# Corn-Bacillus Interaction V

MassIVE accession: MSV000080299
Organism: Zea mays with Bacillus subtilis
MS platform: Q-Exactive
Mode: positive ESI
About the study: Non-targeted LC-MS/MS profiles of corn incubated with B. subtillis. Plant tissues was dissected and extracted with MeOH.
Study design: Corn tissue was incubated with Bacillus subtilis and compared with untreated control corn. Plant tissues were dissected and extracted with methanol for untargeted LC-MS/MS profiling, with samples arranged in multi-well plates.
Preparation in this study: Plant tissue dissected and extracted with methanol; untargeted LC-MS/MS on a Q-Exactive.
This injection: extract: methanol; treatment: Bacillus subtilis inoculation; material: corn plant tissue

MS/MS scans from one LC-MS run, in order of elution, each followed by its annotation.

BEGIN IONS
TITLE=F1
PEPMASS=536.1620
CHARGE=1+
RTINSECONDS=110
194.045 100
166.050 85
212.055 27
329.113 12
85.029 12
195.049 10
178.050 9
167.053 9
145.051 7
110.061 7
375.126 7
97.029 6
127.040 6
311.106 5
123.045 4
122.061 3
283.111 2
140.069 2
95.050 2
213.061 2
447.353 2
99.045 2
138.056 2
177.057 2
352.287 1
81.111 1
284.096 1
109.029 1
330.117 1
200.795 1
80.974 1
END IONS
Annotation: Ion C21H30NO15+, likely [M+H]+ of C21H29NO15; structure open. Class: Benzoxazines. Confidence 0.97.
Assigned peaks: m/z 212.055 C9H10NO5+; m/z 194.045 C9H8NO4+; m/z 178.050 C9H8NO3+; m/z 166.050 C8H8NO3+; m/z 123.045 C7H7O2+; m/z 110.061 C6H8NO+; m/z 97.029 C5H5O2+; m/z 85.029 C4H5O2+
Ranked candidates for C21H29NO15 [M+H]+: DIBOA dihexose, COc1ccc2c(c1)OC(OC1OC(CO)C(O)C(OC3OC(CO)C(O)C(O)C3O)C1O)C(=O)N2O, p=0.14; COc1ccc2c(c1)OC(OC1OC(CO)C(OC3OC(CO)C(O)C(O)C3O)C(O)C1O)C(=O)N2O (in silico), p=0.04; something else, p=0.82

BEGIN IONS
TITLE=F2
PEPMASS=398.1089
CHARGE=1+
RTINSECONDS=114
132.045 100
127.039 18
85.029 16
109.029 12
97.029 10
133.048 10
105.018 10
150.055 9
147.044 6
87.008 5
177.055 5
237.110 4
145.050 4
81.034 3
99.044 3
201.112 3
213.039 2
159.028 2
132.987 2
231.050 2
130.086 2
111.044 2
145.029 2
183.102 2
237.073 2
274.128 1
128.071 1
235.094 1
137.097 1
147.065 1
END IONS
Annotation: The ion is C17H20NO10+. Class: Organooxygen compounds. Confidence 0.99.
Assigned peaks: m/z 177.055 C10H9O3+; m/z 150.055 C8H8NO2+; m/z 147.044 C9H7O2+; m/z 145.050 C6H9O4+; m/z 132.045 C8H6NO+; m/z 127.039 C6H7O3+; m/z 109.029 C6H5O2+; m/z 105.018 C3H5O4+; m/z 97.029 C5H5O2+; m/z 87.008 C3H3O3+; m/z 85.029 C4H5O2+

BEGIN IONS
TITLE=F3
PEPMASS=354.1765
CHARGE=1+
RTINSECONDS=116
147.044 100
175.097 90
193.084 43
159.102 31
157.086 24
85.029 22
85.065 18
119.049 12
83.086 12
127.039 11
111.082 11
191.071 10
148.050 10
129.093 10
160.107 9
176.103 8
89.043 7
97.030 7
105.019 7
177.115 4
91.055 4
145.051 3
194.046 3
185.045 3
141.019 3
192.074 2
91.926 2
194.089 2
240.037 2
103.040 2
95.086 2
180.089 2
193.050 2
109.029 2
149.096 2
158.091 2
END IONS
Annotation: Ion C14H28NO9+, likely [M+NH4]+ of C14H24O9; structure open. Confidence 0.96.
Assigned peaks: m/z 191.071 C11H11O3+; m/z 175.097 C8H15O4+; m/z 159.102 C8H15O3+; m/z 157.086 C8H13O3+; m/z 147.044 C9H7O2+; m/z 127.039 C6H7O3+; m/z 119.049 C8H7O+; m/z 85.065 C5H9O+; m/z 85.029 C4H5O2+; m/z 83.086 C6H11+

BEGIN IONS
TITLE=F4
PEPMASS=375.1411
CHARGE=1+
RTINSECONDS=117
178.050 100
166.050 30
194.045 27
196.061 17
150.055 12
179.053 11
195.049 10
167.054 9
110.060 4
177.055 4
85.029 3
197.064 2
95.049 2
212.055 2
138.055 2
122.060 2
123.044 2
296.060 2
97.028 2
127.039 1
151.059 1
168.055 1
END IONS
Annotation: Ion C15H23N2O9+, likely [M+NH4]+ of C15H19NO9; structure open. Confidence 0.96.
Assigned peaks: m/z 196.061 C9H10NO4+; m/z 194.045 C9H8NO4+; m/z 178.050 C9H8NO3+; m/z 166.050 C8H8NO3+; m/z 150.055 C8H8NO2+
Ranked candidates for C15H19NO9 [M+NH4]+: HMBOA + O-Hex, COc1ccc2c(c1)OC(OC1OC(CO)C(O)C(O)C1O)C(=O)N2, p=0.40; COc1ccc2c(c1)OC(C1OC(CO)C(O)C(O)C1O)C(=O)N2O, p=0.03; something else, p=0.57

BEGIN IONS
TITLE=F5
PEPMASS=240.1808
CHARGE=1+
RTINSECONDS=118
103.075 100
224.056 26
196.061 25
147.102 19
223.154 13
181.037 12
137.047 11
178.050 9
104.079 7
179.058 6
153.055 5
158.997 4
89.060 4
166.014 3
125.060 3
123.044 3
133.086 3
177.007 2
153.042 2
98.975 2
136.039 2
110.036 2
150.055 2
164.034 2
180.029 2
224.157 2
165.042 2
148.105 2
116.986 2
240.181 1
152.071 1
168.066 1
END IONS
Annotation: C10H22O5, seen as [M+NH4]+; assigned to Tetraglyme, COCCOCCOCCOCCOC. Class: Organooxygen compounds. Confidence 0.97.
Assigned peaks: m/z 240.181 C10H26NO5+ precursor; m/z 223.154 C10H23O5+ (NH3 lost); m/z 147.102 C7H15O3+ (piece *CCOCCOCCOC); m/z 103.075 C5H11O2+ (piece *CCOCCOC)
Ranked candidates for C10H22O5 [M+NH4]+: Tetraglyme, COCCOCCOCCOCCOC, p=0.97; something else, p=0.03
